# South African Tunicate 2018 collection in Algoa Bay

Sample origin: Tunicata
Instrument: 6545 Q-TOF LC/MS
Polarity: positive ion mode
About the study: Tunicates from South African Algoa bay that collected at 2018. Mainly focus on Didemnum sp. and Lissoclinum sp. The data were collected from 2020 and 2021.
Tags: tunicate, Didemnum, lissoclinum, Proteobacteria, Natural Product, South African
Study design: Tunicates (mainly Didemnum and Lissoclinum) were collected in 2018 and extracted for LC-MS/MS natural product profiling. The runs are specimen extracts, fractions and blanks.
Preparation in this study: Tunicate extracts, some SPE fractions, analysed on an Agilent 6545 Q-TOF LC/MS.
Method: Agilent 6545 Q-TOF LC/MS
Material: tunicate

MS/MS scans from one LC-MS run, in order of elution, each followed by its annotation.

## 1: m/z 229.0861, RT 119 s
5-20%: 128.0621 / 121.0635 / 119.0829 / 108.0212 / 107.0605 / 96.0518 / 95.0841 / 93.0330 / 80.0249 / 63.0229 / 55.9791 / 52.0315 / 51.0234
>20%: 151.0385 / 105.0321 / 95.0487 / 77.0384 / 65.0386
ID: Likely formula C14H12O3 ([M+H]+, ion C14H13O3+).
Peak assignments: 51.0234 = C4H3+ (C10H10O3 lost); 63.0229 = C5H3+ (C9H10O3 lost); 65.0386 = C5H5+ (C9H8O3 lost); 77.0384 = C6H5+ (C8H8O3 lost); 80.0249 = C5H4O+•; 93.0330 = C6H5O+ (C8H8O2 lost); 95.0487 = C6H7O+ (C8H6O2 lost); 108.0212 = C6H4O2+•; 151.0385 = C8H7O3+ (C6H6 lost)

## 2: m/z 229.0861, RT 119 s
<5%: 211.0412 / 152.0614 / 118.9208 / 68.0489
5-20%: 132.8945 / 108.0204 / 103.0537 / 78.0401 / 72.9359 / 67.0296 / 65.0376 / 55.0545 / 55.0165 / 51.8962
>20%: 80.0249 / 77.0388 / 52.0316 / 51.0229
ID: The ion is C14H13O3+. Class: Benzene and substituted derivatives.
Peak assignments: 51.0229 = C4H3+ (C10H10O3 lost); 55.0545 = C4H7+ (C10H6O3 lost); 65.0376 = C5H5+ (C9H8O3 lost); 77.0388 = C6H5+ (C8H8O3 lost); 80.0249 = C5H4O+•; 103.0537 = C8H7+ (C6H6O3 lost); 108.0204 = C6H4O2+•

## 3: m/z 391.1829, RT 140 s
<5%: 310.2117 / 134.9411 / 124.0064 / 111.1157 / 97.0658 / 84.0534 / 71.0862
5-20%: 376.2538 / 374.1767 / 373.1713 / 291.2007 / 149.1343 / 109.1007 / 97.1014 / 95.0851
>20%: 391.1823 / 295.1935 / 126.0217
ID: C21H25F2N2O3+ fits the precursor and fragments; [M+H]+ of C21H24F2N2O3. Structure not assigned.
Peak assignments: 95.0851 = C7H11+; 97.1014 = C7H13+; 109.1007 = C8H13+; 149.1343 = C8H18FO+; 295.1935 = C20H25NO+•; 373.1713 = C21H23F2N2O2+ (H2O lost); 391.1823 = C21H25F2N2O3+ precursor

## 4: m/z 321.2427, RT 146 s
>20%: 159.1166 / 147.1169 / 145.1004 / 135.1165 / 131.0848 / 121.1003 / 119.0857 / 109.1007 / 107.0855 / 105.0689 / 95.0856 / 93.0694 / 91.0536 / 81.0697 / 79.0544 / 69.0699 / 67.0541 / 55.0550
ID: The ion is C20H33O3+.
Peak assignments: 55.0550 = C4H7+; 67.0541 = C5H7+; 69.0699 = C5H9+; 79.0544 = C6H7+; 81.0697 = C6H9+; 91.0536 = C7H7+; 93.0694 = C7H9+; 95.0856 = C7H11+; 105.0689 = C8H9+; 107.0855 = C8H11+; 109.1007 = C8H13+; 119.0857 = C9H11+; 121.1003 = C9H13+; 131.0848 = C10H11+ (C10H22O3 lost); 135.1165 = C10H15+ (C10H18O3 lost); 145.1004 = C11H13+ (C9H20O3 lost); 147.1169 = C11H15+ (C9H18O3 lost); 159.1166 = C12H15+ (C8H18O3 lost)

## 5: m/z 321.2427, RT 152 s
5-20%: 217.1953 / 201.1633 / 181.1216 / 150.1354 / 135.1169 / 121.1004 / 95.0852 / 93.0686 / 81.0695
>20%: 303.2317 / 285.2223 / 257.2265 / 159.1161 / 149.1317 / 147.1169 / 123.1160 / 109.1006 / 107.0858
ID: The ion is C20H33O3+. Class: Prenol lipids.
Peak assignments: 81.0695 = C6H9+; 95.0852 = C7H11+; 107.0858 = C8H11+; 109.1006 = C8H13+; 121.1004 = C9H13+; 123.1160 = C9H15+ (C11H18O3 lost); 135.1169 = C10H15+ (C10H18O3 lost); 147.1169 = C11H15+ (C9H18O3 lost); 149.1317 = C11H17+ (C9H16O3 lost); 159.1161 = C12H15+ (C8H18O3 lost); 181.1216 = C11H17O2+ (C9H16O lost); 201.1633 = C15H21+ (C5H12O3 lost); 217.1953 = C16H25+ (C4H8O3 lost); 257.2265 = C19H29+ (CH2O2 + H2O lost); 285.2223 = C20H29O+ (2 H2O lost); 303.2317 = C20H31O2+ (H2O lost)
